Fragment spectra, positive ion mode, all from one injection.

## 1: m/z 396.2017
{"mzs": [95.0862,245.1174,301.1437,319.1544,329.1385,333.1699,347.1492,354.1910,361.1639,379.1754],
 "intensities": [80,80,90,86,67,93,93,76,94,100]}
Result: Composition C20H30NO7+; not identified further. (p = 1.00). Eluted at 8.2 min.
Annotated peaks: 95.0862 C7H11+; 245.1174 C15H17O3+ loss of C5H13NO4; 301.1437 C18H21O4+ loss of C2H9NO3; 319.1544 C18H23O5+ loss of C2H7NO2; 329.1385 C19H21O5+ loss of CH9NO2; 333.1699 C19H25O5+ loss of CH5NO2; 347.1492 C19H23O6+ loss of CH7NO; 379.1754 C20H27O7+ loss of NH3

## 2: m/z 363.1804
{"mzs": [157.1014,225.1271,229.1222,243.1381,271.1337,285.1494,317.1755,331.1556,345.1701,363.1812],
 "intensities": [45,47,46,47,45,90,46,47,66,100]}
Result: Composition C20H27O6+; not identified further. (p = 1.00). Eluted at 7.9 min.
Annotated peaks: 157.1014 C12H13+; 243.1381 C16H19O2+ loss of C4H8O4; 271.1337 C17H19O3+ loss of C3H8O3; 285.1494 C18H21O3+ loss of C2H6O3; 317.1755 C19H25O4+ loss of CH2O2; 331.1556 C19H23O5+ loss of CH4O; 345.1701 C20H25O5+ loss of H2O; 363.1812 C20H27O6+ (precursor)

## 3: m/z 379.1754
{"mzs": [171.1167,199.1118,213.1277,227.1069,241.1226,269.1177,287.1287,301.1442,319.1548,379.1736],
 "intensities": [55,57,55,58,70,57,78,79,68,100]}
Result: No confident match or formula. Eluted at 8.1 min.

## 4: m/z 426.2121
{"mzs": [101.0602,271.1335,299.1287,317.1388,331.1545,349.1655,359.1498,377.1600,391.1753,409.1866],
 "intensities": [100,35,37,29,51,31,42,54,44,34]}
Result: Likely formula C21H28O8 ([M+NH4]+, ion C21H32NO8+). (p = 0.94). Eluted at 7.9 min.
Annotated peaks: 101.0602 C5H9O2+; 299.1287 C18H19O4+ loss of C3H13NO4; 317.1388 C18H21O5+ loss of C3H11NO3; 331.1545 C19H23O5+ loss of C2H9NO3; 349.1655 C19H25O6+ loss of C2H7NO2; 359.1498 C20H23O6+ loss of CH9NO2; 377.1600 C20H25O7+ loss of CH7NO; 391.1753 C21H27O7+ loss of H2O + NH3; 409.1866 C21H29O8+ loss of NH3

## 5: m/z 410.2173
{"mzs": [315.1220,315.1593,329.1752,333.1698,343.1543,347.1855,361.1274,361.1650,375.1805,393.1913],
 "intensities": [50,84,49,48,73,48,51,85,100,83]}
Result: Likely formula C21H28O7 ([M+NH4]+, ion C21H32NO7+). (p = 1.00). Eluted at 8.0 min.
Annotated peaks: 315.1593 C19H23O4+ loss of C2H9NO3; 329.1752 C20H25O4+ loss of CH7NO3; 333.1698 C19H25O5+ loss of C2H7NO2; 343.1543 C20H23O5+ loss of CH9NO2; 347.1855 C20H27O5+ loss of CH5NO2; 361.1650 C20H25O6+ loss of CH7NO; 375.1805 C21H27O6+ loss of H2O + NH3; 393.1913 C21H29O7+ loss of NH3

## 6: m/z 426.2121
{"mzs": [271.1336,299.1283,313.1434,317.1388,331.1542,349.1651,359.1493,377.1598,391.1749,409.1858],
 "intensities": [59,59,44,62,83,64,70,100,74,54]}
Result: Likely formula C21H28O8 ([M+NH4]+, ion C21H32NO8+). (p = 0.94). Eluted at 8.1 min.
Annotated peaks: 299.1283 C18H19O4+ loss of C3H13NO4; 317.1388 C18H21O5+ loss of C3H11NO3; 331.1542 C19H23O5+ loss of C2H9NO3; 349.1651 C19H25O6+ loss of C2H7NO2; 359.1493 C20H23O6+ loss of CH9NO2; 377.1598 C20H25O7+ loss of CH7NO; 409.1858 C21H29O8+ loss of NH3

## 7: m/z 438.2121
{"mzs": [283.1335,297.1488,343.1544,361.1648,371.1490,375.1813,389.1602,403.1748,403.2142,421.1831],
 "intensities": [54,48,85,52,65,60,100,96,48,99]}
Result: Likely formula C22H28O8 ([M+NH4]+, ion C22H32NO8+). (p = 0.96). Eluted at 8.0 min.
Annotated peaks: 297.1488 C19H21O3+ loss of C3H11NO5; 343.1544 C20H23O5+ loss of C2H9NO3; 361.1648 C20H25O6+ loss of C2H7NO2; 371.1490 C21H23O6+ loss of CH9NO2; 375.1813 C21H27O6+ loss of CH5NO2; 389.1602 C21H25O7+ loss of CH7NO

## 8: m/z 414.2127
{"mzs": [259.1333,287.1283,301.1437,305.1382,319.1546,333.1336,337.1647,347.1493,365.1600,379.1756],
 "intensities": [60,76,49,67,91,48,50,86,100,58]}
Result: Likely formula C20H28O8 ([M+NH4]+, ion C20H32NO8+). (p = 0.99). Eluted at 8.2 min.
Annotated peaks: 287.1283 C17H19O4+ loss of C3H13NO4; 301.1437 C18H21O4+ loss of C2H11NO4; 319.1546 C18H23O5+ loss of C2H9NO3; 333.1336 C18H21O6+ loss of C2H11NO2; 337.1647 C18H25O6+ loss of C2H7NO2; 347.1493 C19H23O6+ loss of CH9NO2; 365.1600 C19H25O7+ loss of CH7NO; 379.1756 C20H27O7+ loss of H2O + NH3

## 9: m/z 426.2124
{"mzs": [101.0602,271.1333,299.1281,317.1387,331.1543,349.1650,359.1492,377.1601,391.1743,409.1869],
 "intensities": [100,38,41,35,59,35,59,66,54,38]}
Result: Likely formula C21H28O8 ([M+NH4]+, ion C21H32NO8+). (p = 0.94). Eluted at 8.0 min.
Annotated peaks: 101.0602 C5H9O2+; 299.1281 C18H19O4+ loss of C3H13NO4; 317.1387 C18H21O5+ loss of C3H11NO3; 331.1543 C19H23O5+ loss of C2H9NO3; 349.1650 C19H25O6+ loss of C2H7NO2; 359.1492 C20H23O6+ loss of CH9NO2; 377.1601 C20H25O7+ loss of CH7NO; 409.1869 C21H29O8+ loss of NH3

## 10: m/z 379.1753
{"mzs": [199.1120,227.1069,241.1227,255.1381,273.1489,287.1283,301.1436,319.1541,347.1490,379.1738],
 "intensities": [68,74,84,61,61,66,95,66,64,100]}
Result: Unassigned. Eluted at 8.0 min.

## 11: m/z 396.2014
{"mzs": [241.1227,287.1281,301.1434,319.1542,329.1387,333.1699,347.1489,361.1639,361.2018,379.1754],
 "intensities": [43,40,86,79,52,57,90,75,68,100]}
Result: Composition C20H30NO7+; not identified further. (p = 1.00). Eluted at 8.1 min.
Annotated peaks: 287.1281 C17H19O4+ loss of C3H11NO3; 319.1542 C18H23O5+ loss of C2H7NO2; 329.1387 C19H21O5+ loss of CH9NO2; 333.1699 C19H25O5+ loss of CH5NO2; 379.1754 C20H27O7+ loss of NH3

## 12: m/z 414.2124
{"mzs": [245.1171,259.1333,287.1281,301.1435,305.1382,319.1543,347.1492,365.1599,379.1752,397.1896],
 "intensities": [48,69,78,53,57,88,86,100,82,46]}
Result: Likely formula C20H28O8 ([M+NH4]+, ion C20H32NO8+). (p = 0.97). Eluted at 7.9 min.
Annotated peaks: 287.1281 C17H19O4+ loss of C3H13NO4; 301.1435 C18H21O4+ loss of C2H11NO4; 319.1543 C18H23O5+ loss of C2H9NO3; 347.1492 C19H23O6+ loss of CH9NO2; 365.1599 C19H25O7+ loss of CH7NO; 379.1752 C20H27O7+ loss of H2O + NH3

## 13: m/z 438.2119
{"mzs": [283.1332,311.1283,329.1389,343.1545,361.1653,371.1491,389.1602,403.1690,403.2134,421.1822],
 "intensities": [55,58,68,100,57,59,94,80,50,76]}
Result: Likely formula C22H28O8 ([M+NH4]+, ion C22H32NO8+). Likely class: Prenol lipids. (p = 0.94). Eluted at 8.2 min.
Annotated peaks: 311.1283 C19H19O4+ loss of C3H13NO4; 329.1389 C19H21O5+ loss of C3H11NO3; 343.1545 C20H23O5+ loss of C2H9NO3; 361.1653 C20H25O6+ loss of C2H7NO2; 371.1491 C21H23O6+ loss of CH9NO2; 389.1602 C21H25O7+ loss of CH7NO

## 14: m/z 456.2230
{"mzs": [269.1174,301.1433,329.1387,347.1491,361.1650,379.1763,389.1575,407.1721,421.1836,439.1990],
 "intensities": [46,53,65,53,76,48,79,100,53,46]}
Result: Likely formula C22H30O9 ([M+NH4]+, ion C22H34NO9+). (p = 0.97). Eluted at 8.2 min.
Annotated peaks: 329.1387 C19H21O5+ loss of C3H13NO4; 347.1491 C19H23O6+ loss of C3H11NO3; 361.1650 C20H25O6+ loss of C2H9NO3; 379.1763 C20H27O7+ loss of C2H7NO2; 407.1721 C21H27O8+ loss of CH7NO; 439.1990 C22H31O9+ loss of NH3

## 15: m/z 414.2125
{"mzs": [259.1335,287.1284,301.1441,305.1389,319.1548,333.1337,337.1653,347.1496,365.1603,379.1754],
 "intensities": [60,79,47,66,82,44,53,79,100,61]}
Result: Likely formula C20H28O8 ([M+NH4]+, ion C20H32NO8+). (p = 0.99). Eluted at 8.1 min.
Annotated peaks: 287.1284 C17H19O4+ loss of C3H13NO4; 301.1441 C18H21O4+ loss of C2H11NO4; 305.1389 C17H21O5+ loss of C3H11NO3; 319.1548 C18H23O5+ loss of C2H9NO3; 333.1337 C18H21O6+ loss of C2H11NO2; 337.1653 C18H25O6+ loss of C2H7NO2; 347.1496 C19H23O6+ loss of CH9NO2; 365.1603 C19H25O7+ loss of CH7NO; 379.1754 C20H27O7+ loss of H2O + NH3

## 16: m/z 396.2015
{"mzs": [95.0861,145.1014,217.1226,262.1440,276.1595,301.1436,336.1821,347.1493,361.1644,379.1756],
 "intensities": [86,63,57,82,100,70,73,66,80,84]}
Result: Composition C20H30NO7+; not identified further. (p = 0.99). Eluted at 8.0 min.
Annotated peaks: 95.0861 C7H11+; 145.1014 C11H13+; 217.1226 C14H17O2+ loss of C6H13NO5; 262.1440 C15H20NO3+ loss of C5H10O4; 276.1595 C16H22NO3+ loss of C4H8O4; 301.1436 C18H21O4+ loss of C2H9NO3; 336.1821 C18H26NO5+ loss of C2H4O2; 347.1493 C19H23O6+ loss of CH7NO; 379.1756 C20H27O7+ loss of NH3

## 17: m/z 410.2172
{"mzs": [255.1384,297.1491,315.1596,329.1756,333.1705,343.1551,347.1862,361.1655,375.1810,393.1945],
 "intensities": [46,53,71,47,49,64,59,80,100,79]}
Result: Likely formula C21H28O7 ([M+NH4]+, ion C21H32NO7+). (p = 1.00). Eluted at 8.1 min.
Annotated peaks: 297.1491 C19H21O3+ loss of C2H11NO4; 315.1596 C19H23O4+ loss of C2H9NO3; 329.1756 C20H25O4+ loss of CH7NO3; 333.1705 C19H25O5+ loss of C2H7NO2; 343.1551 C20H23O5+ loss of CH9NO2; 347.1862 C20H27O5+ loss of CH5NO2; 361.1655 C20H25O6+ loss of CH7NO; 375.1810 C21H27O6+ loss of H2O + NH3

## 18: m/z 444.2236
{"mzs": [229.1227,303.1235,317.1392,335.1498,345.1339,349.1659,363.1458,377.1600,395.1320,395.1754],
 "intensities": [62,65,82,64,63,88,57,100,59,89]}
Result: Likely formula C21H30O9 ([M+NH4]+, ion C21H34NO9+). (p = 0.96). Eluted at 8.1 min.
Annotated peaks: 229.1227 C15H17O2+; 317.1392 C18H21O5+ loss of C3H13NO4; 335.1498 C18H23O6+ loss of C3H11NO3; 345.1339 C19H21O6+ loss of C2H13NO3; 349.1659 C19H25O6+ loss of C2H9NO3; 363.1458 C19H23O7+ loss of C2H11NO2; 377.1600 C20H25O7+ loss of CH9NO2

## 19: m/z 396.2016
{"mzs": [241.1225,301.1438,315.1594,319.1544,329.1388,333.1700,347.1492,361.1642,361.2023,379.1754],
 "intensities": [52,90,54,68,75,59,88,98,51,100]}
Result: Likely formula C20H26O7 ([M+NH4]+, ion C20H30NO7+). (p = 0.99). Eluted at 7.9 min.
Annotated peaks: 301.1438 C18H21O4+ loss of C2H9NO3; 315.1594 C19H23O4+ loss of CH7NO3; 319.1544 C18H23O5+ loss of C2H7NO2; 329.1388 C19H21O5+ loss of CH9NO2; 333.1700 C19H25O5+ loss of CH5NO2; 347.1492 C19H23O6+ loss of CH7NO; 379.1754 C20H27O7+ loss of NH3

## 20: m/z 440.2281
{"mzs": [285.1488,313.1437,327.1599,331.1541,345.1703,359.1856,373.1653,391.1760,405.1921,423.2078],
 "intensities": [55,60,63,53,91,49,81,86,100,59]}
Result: Likely formula C22H30O8 ([M+NH4]+, ion C22H34NO8+). (p = 0.99). Eluted at 8.0 min.
Annotated peaks: 313.1437 C19H21O4+ loss of C3H13NO4; 327.1599 C20H23O4+ loss of C2H11NO4; 331.1541 C19H23O5+ loss of C3H11NO3; 345.1703 C20H25O5+ loss of C2H9NO3; 359.1856 C21H27O5+ loss of CH7NO3; 373.1653 C21H25O6+ loss of CH9NO2; 391.1760 C21H27O7+ loss of CH7NO; 405.1921 C22H29O7+ loss of H2O + NH3

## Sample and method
Source given for the study: environmental samples
Instrument: Q Exactive
Preparation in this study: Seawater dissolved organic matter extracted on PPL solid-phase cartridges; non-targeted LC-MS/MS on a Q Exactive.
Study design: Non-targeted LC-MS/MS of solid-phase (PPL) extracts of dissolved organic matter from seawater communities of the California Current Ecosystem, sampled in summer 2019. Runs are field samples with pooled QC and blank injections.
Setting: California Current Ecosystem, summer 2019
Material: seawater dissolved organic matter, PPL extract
Extract: PPL solid-phase extraction
Study: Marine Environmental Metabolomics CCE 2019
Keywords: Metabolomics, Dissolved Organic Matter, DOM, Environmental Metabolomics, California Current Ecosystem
